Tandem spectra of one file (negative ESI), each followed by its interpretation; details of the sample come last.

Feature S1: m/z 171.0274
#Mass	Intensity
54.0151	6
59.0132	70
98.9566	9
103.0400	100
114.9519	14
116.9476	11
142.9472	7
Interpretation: Ion formula C5H8NaO5-; adduct and structure open. This ion alone may not settle the call. Estimated probability 0.98. Elutes at 130 s. Collision energy 40.
Peak formulas, by exact mass: m/z 59.0132 C2H3O2-; m/z 103.0400 C4H7O3- (CHNaO2 lost)

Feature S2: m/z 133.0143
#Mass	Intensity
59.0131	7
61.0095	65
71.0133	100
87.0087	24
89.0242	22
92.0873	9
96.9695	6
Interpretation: Ion formula C4H5O5-; adduct and structure open. Estimated probability 1.00. Elutes at 130 s. Collision energy 40.
Peak formulas, by exact mass: m/z 59.0131 C2H3O2- (C2H2O3 lost); m/z 71.0133 C3H3O2- (CH2O3 lost); m/z 87.0087 C3H3O3- (CH2O2 lost); m/z 89.0242 C3H5O3- (CO2 lost)

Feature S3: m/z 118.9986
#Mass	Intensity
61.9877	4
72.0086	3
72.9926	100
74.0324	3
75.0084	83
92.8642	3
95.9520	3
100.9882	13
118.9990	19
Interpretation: Ion formula C3H3O5-; adduct and structure open. Estimated probability 1.00. Elutes at 135 s. Collision energy 40.
Peak formulas, by exact mass: m/z 72.9926 C2HO3- (CH2O2 lost); m/z 75.0084 C2H3O3- (CO2 lost); m/z 100.9882 C3HO4- (H2O lost); m/z 118.9990 precursor

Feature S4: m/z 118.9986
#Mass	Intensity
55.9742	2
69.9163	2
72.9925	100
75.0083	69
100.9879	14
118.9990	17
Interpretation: Ion formula C3H3O5-; adduct and structure open. Estimated probability 1.00. Elutes at 146 s. Collision energy 40.
Peak formulas, by exact mass: m/z 72.9925 C2HO3- (CH2O2 lost); m/z 75.0083 C2H3O3- (CO2 lost); m/z 100.9879 C3HO4- (H2O lost); m/z 118.9990 precursor

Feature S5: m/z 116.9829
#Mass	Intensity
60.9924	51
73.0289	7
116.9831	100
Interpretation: Ion formula C3HO5-; adduct and structure open. Likely class: Carboxylic acids and derivatives. Possibly formed in the source. Estimated probability 0.99. Elutes at 148 s. Collision energy 40.
Peak formulas, by exact mass: m/z 60.9924 CHO3- (C2O2 lost); m/z 116.9831 precursor

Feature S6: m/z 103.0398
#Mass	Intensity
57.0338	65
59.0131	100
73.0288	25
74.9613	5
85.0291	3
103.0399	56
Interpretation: Ion formula C4H7O3-; adduct and structure open. Likely class: Organooxygen compounds. Estimated probability 1.00. Elutes at 151 s. Collision energy 40.
Peak formulas, by exact mass: m/z 57.0338 C3H5O- (CH2O2 lost); m/z 59.0131 C2H3O2- (C2H4O lost); m/z 73.0288 C3H5O2- (CH2O lost); m/z 103.0399 precursor

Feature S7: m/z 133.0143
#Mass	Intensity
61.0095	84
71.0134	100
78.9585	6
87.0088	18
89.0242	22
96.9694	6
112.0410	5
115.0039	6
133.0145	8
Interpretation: Ion formula C4H5O5-; adduct and structure open. Estimated probability 1.00. Elutes at 152 s. Collision energy 40.
Peak formulas, by exact mass: m/z 71.0134 C3H3O2- (CH2O3 lost); m/z 87.0088 C3H3O3- (CH2O2 lost); m/z 89.0242 C3H5O3- (CO2 lost); m/z 115.0039 C4H3O4- (H2O lost); m/z 133.0145 precursor

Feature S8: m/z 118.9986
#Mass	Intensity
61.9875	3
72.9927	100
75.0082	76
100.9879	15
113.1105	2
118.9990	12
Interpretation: Ion formula C3H3O5-; adduct and structure open. Estimated probability 1.00. Elutes at 158 s. Collision energy 40.
Peak formulas, by exact mass: m/z 72.9927 C2HO3- (CH2O2 lost); m/z 75.0082 C2H3O3- (CO2 lost); m/z 100.9879 C3HO4- (H2O lost); m/z 118.9990 precursor

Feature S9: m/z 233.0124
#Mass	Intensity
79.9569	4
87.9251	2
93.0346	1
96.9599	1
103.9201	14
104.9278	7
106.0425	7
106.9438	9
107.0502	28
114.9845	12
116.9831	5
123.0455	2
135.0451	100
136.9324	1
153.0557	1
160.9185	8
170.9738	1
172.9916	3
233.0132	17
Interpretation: C8H9O6S-; most likely C8H10O6S as [M-H]-. No structure assigned. Likely class: Organic sulfuric acids and derivatives. Estimated probability 1.00. Elutes at 162 s. Collision energy 40.
Structure candidates for C8H10O6S [M-H]-, most likely first: O=S(=O)(O)Oc1ccc(C(O)CO)cc1 (in silico) (19%); none of these (81%)
Peak formulas, by exact mass: m/z 107.0502 C7H7O-; m/z 116.9831 C3HO5-; m/z 135.0451 C8H7O2- (H2O4S lost); m/z 233.0132 precursor

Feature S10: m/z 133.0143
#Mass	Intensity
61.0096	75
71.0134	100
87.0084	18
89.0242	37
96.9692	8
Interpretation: Ion formula C4H5O5-; adduct and structure open. Estimated probability 1.00. Elutes at 163 s. Collision energy 40.
Peak formulas, by exact mass: m/z 71.0134 C3H3O2- (CH2O3 lost); m/z 87.0084 C3H3O3- (CH2O2 lost); m/z 89.0242 C3H5O3- (CO2 lost)

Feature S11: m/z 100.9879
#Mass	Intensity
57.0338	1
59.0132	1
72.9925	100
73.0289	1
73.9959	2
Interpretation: C3HO4-; most likely C3H2O4 as [M-H]-. No structure assigned. Estimated probability 0.93. Elutes at 167 s. Collision energy 40.
Structure candidates, most likely first: 4-hydroxyoxetane-2,3-dione, O=C1OC(O)C1=O as [M-H]- (13%); 2,3-Dioxopropanoic acid, O=CC(=O)C(=O)O as [M-H]- (9%); 2,5,6-trioxatricyclo[2.1.1.01,4]hexan-3-ol, OC1OC23OC12O3 as [M-H]- (6%); formyl 2-oxoacetate, O=COC(=O)C=O as [M-H]- (4%); Tartronic acid, O=C(O)C(O)C(=O)O as [M-H-H2O]- (3%); none of these (65%)
Peak formulas, by exact mass: m/z 72.9925 C2HO3- (CO lost)

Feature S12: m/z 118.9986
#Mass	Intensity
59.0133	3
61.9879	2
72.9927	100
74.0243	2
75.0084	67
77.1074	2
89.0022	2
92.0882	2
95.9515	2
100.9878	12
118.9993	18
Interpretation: Ion formula C3H3O5-; adduct and structure open. Estimated probability 1.00. Elutes at 169 s. Collision energy 40.
Peak formulas, by exact mass: m/z 72.9927 C2HO3- (CH2O2 lost); m/z 75.0084 C2H3O3- (CO2 lost); m/z 100.9878 C3HO4- (H2O lost); m/z 118.9993 precursor

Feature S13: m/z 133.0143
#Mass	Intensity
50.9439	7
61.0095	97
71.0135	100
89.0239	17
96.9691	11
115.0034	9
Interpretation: Ion formula C4H5O5-; adduct and structure open. Estimated probability 1.00. Elutes at 175 s. Collision energy 40.
Peak formulas, by exact mass: m/z 71.0135 C3H3O2- (CH2O3 lost); m/z 89.0239 C3H5O3- (CO2 lost); m/z 115.0034 C4H3O4- (H2O lost)

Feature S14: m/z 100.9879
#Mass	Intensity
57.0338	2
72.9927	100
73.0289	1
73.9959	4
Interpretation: C3HO4-; most likely C3H2O4 as [M-H]-. No structure assigned. Estimated probability 0.93. Elutes at 179 s. Collision energy 40.
Structure candidates, most likely first: 4-hydroxyoxetane-2,3-dione, O=C1OC(O)C1=O as [M-H]- (13%); 2,3-Dioxopropanoic acid, O=CC(=O)C(=O)O as [M-H]- (9%); 2,5,6-trioxatricyclo[2.1.1.01,4]hexan-3-ol, OC1OC23OC12O3 as [M-H]- (6%); formyl 2-oxoacetate, O=COC(=O)C=O as [M-H]- (4%); Tartronic acid, O=C(O)C(O)C(=O)O as [M-H-H2O]- (3%); none of these (65%)
Peak formulas, by exact mass: m/z 72.9927 C2HO3- (CO lost)

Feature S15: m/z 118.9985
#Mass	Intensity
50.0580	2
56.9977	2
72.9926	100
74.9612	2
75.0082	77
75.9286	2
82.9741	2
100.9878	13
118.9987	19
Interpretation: Ion formula C3H3O5-; adduct and structure open. Estimated probability 1.00. Elutes at 180 s. Collision energy 40.
Peak formulas, by exact mass: m/z 72.9926 C2HO3- (CH2O2 lost); m/z 75.0082 C2H3O3- (CO2 lost); m/z 100.9878 C3HO4- (H2O lost); m/z 118.9987 precursor

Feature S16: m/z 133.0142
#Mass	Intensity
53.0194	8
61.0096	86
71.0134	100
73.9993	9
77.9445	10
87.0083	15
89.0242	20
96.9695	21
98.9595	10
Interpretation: Ion formula C4H5O5-; adduct and structure open. Estimated probability 1.00. Elutes at 187 s. Collision energy 40.
Peak formulas, by exact mass: m/z 71.0134 C3H3O2- (CH2O3 lost); m/z 87.0083 C3H3O3- (CH2O2 lost); m/z 89.0242 C3H5O3- (CO2 lost)

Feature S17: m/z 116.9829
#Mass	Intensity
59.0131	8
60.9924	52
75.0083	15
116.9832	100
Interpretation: C3HO5-; most likely C3H2O5 as [M-H]-. No structure assigned. Likely class: Carboxylic acids and derivatives. Estimated probability 0.98. Elutes at 190 s. Collision energy 40.
Structure candidates for C3H2O5 [M-H]-, most likely first: carboxy 2-oxoacetate, O=CC(=O)OC(=O)O (16%); O=C1OC(=O)C(O)O1 (in silico) (11%); 1,2,6,7-tetraoxaspiro[2.4]heptan-4-one, O=C1COOC12OO2 (3%); Mesoxalic acid, O=C(O)C(=O)C(=O)O (3%); none of these (67%)
Peak formulas, by exact mass: m/z 60.9924 CHO3- (C2O2 lost); m/z 116.9832 precursor

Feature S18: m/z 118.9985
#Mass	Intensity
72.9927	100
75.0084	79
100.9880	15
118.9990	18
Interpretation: Ion formula C3H3O5-; adduct and structure open. Estimated probability 1.00. Elutes at 191 s. Collision energy 40.
Peak formulas, by exact mass: m/z 72.9927 C2HO3- (CH2O2 lost); m/z 75.0084 C2H3O3- (CO2 lost); m/z 100.9880 C3HO4- (H2O lost); m/z 118.9990 precursor

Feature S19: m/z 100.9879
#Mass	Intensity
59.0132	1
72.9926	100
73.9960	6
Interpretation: C3HO4-; most likely C3H2O4 as [M-H]-. No structure assigned. Estimated probability 0.93. Elutes at 192 s. Collision energy 40.
Structure candidates, most likely first: 4-hydroxyoxetane-2,3-dione, O=C1OC(O)C1=O as [M-H]- (13%); 2,3-Dioxopropanoic acid, O=CC(=O)C(=O)O as [M-H]- (9%); 2,5,6-trioxatricyclo[2.1.1.01,4]hexan-3-ol, OC1OC23OC12O3 as [M-H]- (6%); formyl 2-oxoacetate, O=COC(=O)C=O as [M-H]- (4%); Tartronic acid, O=C(O)C(O)C(=O)O as [M-H-H2O]- (3%); none of these (65%)
Peak formulas, by exact mass: m/z 72.9926 C2HO3- (CO lost)

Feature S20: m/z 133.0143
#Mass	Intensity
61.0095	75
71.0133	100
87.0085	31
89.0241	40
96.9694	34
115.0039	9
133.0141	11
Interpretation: Ion formula C4H5O5-; adduct and structure open. Estimated probability 1.00. Elutes at 200 s. Collision energy 40.
Peak formulas, by exact mass: m/z 71.0133 C3H3O2- (CH2O3 lost); m/z 87.0085 C3H3O3- (CH2O2 lost); m/z 89.0241 C3H5O3- (CO2 lost); m/z 115.0039 C4H3O4- (H2O lost); m/z 133.0141 precursor

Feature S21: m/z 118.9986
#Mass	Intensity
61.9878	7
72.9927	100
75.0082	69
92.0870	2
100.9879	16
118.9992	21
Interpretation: Ion formula C3H3O5-; adduct and structure open. Estimated probability 1.00. Elutes at 201 s. Collision energy 40.
Peak formulas, by exact mass: m/z 72.9927 C2HO3- (CH2O2 lost); m/z 75.0082 C2H3O3- (CO2 lost); m/z 100.9879 C3HO4- (H2O lost); m/z 118.9992 precursor

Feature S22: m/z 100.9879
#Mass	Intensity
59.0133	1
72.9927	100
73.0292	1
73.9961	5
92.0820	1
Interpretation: C3HO4-; most likely C3H2O4 as [M-H]-. No structure assigned. Estimated probability 0.93. Elutes at 204 s. Collision energy 40.
Structure candidates, most likely first: 4-hydroxyoxetane-2,3-dione, O=C1OC(O)C1=O as [M-H]- (13%); 2,3-Dioxopropanoic acid, O=CC(=O)C(=O)O as [M-H]- (9%); 2,5,6-trioxatricyclo[2.1.1.01,4]hexan-3-ol, OC1OC23OC12O3 as [M-H]- (6%); formyl 2-oxoacetate, O=COC(=O)C=O as [M-H]- (4%); Tartronic acid, O=C(O)C(O)C(=O)O as [M-H-H2O]- (3%); none of these (65%)
Peak formulas, by exact mass: m/z 72.9927 C2HO3- (CO lost)

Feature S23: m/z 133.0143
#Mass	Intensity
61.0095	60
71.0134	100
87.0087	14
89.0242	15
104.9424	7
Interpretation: Ion formula C4H5O5-; adduct and structure open. Estimated probability 1.00. Elutes at 211 s. Collision energy 40.
Peak formulas, by exact mass: m/z 71.0134 C3H3O2- (CH2O3 lost); m/z 87.0087 C3H3O3- (CH2O2 lost); m/z 89.0242 C3H5O3- (CO2 lost)

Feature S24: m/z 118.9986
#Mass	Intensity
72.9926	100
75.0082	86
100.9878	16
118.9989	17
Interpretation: Ion formula C3H3O5-; adduct and structure open. Estimated probability 1.00. Elutes at 212 s. Collision energy 40.
Peak formulas, by exact mass: m/z 72.9926 C2HO3- (CH2O2 lost); m/z 75.0082 C2H3O3- (CO2 lost); m/z 100.9878 C3HO4- (H2O lost); m/z 118.9989 precursor

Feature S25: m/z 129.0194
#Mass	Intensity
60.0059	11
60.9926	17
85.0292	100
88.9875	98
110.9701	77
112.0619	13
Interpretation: C5H5O4-; most likely C5H6O4 as [M-H]-. No structure assigned. Estimated probability 0.93. Elutes at 214 s. Collision energy 40.
Peak formulas, by exact mass: m/z 60.9926 CHO3- (C4H4O lost); m/z 85.0292 C4H5O2- (CO2 lost); m/z 88.9875 C2HO4- (C3H4 lost)

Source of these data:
Sample origin: Canis lupus familiaris
MS platform: Thermo Q Exactive Orbitrap
This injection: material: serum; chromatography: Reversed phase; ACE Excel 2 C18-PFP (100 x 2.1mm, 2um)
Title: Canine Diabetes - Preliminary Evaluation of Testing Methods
